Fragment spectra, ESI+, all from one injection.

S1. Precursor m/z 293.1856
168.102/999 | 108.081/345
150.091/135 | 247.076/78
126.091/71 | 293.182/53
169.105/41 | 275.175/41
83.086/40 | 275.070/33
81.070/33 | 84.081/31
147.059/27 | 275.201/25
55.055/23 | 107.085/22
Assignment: Ion formula C16H25N2O3+; adduct and structure open. Elutes at 188 s.
Peaks:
  293.182 C16H25N2O3+ precursor
  275.175 C16H23N2O2+ (H2O lost)
  168.102 C9H14NO2+
  150.091 C9H12NO+
  126.091 C7H12NO+
  108.081 C7H10N+

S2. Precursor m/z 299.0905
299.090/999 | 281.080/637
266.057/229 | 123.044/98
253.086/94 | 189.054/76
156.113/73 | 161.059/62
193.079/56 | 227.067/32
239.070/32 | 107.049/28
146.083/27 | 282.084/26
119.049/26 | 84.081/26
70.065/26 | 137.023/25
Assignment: Ion C17H15O5+, likely [M+H]+ of C17H14O5; structure open. Elutes at 190 s.
Peaks:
  299.090 C17H15O5+ precursor
  281.080 C17H13O4+ (H2O lost)
  266.057 C16H10O4+•
  253.086 C16H13O3+ (CH2O2 lost)
  239.070 C15H11O3+ (C2H4O2 lost)
  189.054 C11H9O3+
  161.059 C10H9O2+
  123.044 C7H7O2+
  119.049 C8H7O+
  107.049 C7H7O+

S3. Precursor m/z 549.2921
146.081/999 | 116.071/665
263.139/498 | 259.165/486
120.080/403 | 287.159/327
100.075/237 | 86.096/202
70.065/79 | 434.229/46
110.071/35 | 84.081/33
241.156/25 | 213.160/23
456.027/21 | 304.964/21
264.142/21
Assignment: Ion C27H41N4O8+, likely [M+H]+ of C27H40N4O8; structure open. Elutes at 190 s.
Peaks:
  434.229 C22H32N3O6+
  287.159 C13H23N2O5+
  263.139 C14H19N2O3+
  259.165 C12H23N2O4+
  146.081 C6H12NO3+
  120.080 C8H10N+
  116.071 C5H10NO2+
  100.075 C5H10NO+
  86.096 C5H12N+
  70.065 C4H8N+

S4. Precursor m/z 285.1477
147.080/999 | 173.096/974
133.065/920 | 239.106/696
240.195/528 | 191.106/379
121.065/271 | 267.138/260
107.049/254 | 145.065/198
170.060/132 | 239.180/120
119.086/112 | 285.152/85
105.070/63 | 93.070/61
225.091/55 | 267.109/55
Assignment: Ion formula C18H21O3+; adduct and structure open. Elutes at 193 s.
Peaks:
  267.138 C18H19O2+ (H2O lost)
  239.106 C16H15O2+ (C2H6O lost)
  225.091 C15H13O2+ (C3H8O lost)
  191.106 C12H15O2+ (C6H6O lost)
  173.096 C12H13O+
  147.080 C10H11O+
  145.065 C10H9O+
  133.065 C9H9O+
  121.065 C8H9O+
  119.086 C9H11+
  107.049 C7H7O+
  105.070 C8H9+
  93.070 C7H9+

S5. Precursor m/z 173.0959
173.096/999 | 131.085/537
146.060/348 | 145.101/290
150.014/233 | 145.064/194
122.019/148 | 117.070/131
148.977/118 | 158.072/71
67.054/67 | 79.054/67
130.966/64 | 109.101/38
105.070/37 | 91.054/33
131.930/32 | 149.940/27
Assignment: Ion formula C12H13O+; adduct and structure open. Elutes at 193 s.
Peaks:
  173.096 C12H13O+ precursor
  158.072 C11H10O+•
  145.101 C11H13+ (CO lost)
  145.064 C10H9O+ (C2H4 lost)
  131.085 C10H11+ (C2H2O lost)
  117.070 C9H9+ (C3H4O lost)
  105.070 C8H9+ (C4H4O lost)
  91.054 C7H7+ (C5H6O lost)
  79.054 C6H7+ (C6H6O lost)
  67.054 C5H7+

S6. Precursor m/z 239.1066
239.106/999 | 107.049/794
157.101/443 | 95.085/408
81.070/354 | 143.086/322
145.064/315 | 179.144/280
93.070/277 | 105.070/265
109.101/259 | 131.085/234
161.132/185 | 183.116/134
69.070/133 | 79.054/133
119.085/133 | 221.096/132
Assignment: The ion is best explained as C16H15O2+. May be an in-source fragment of S4. Elutes at 194 s.
Peaks:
  239.106 C16H15O2+ precursor
  221.096 C16H13O+ (H2O lost)
  183.116 C14H15+ (C2O2 lost)
  157.101 C12H13+ (C4H2O2 lost)
  145.064 C10H9O+ (C6H6O lost)
  143.086 C11H11+ (C5H4O2 lost)
  131.085 C10H11+
  119.085 C9H11+
  107.049 C7H7O+
  105.070 C8H9+
  93.070 C7H9+
  81.070 C6H9+
  79.054 C6H7+
  69.070 C5H9+

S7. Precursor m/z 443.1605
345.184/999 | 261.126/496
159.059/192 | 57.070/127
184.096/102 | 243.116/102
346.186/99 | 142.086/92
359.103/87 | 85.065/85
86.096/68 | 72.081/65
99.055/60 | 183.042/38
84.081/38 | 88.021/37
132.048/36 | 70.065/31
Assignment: Ion C16H32N2O8PS+, likely [M+H]+ of C16H31N2O8PS; structure open. Elutes at 194 s.
Peaks:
  359.103 C11H24N2O7PS+ (C5H8O lost)
  345.184 C16H29N2O4S+ (H3PO4 lost)
  243.116 C11H19N2O2S+
  184.096 C9H14NO3+
  159.059 C6H11N2OS+
  142.086 C7H12NO2+
  99.055 C4H7N2O+
  86.096 C5H12N+
  85.065 C5H9O+
  72.081 C4H10N+
  57.070 C4H9+

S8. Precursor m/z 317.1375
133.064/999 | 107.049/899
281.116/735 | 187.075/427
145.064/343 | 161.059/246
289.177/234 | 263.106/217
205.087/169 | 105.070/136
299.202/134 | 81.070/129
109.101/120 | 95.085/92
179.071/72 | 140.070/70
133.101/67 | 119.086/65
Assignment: Ion C18H21O5+, likely [M+H]+ of C18H20O5; structure open. Elutes at 197 s.
Peaks:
  281.116 C18H17O3+ (2 H2O lost)
  263.106 C18H15O2+ (3 H2O lost)
  205.087 C12H13O3+
  187.075 C12H11O2+
  179.071 C10H11O3+
  161.059 C10H9O2+
  145.064 C10H9O+
  133.101 C10H13+
  133.064 C9H9O+
  119.086 C9H11+
  109.101 C8H13+
  107.049 C7H7O+
  105.070 C8H9+
  95.085 C7H11+
  81.070 C6H9+

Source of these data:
Source: Mus musculus
Mass spectrometer: Q Exactive
Strain: C57BL/6N
Time: surgery
Sleep: sleep deprivation
Material: stool
Treatment: BBS (control)
Method: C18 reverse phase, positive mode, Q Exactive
Extract: methanol-water (1:1)
Latitude and longitude as deposited: 42.06 N, 87.67 W
Title: ONR Primary - Stool
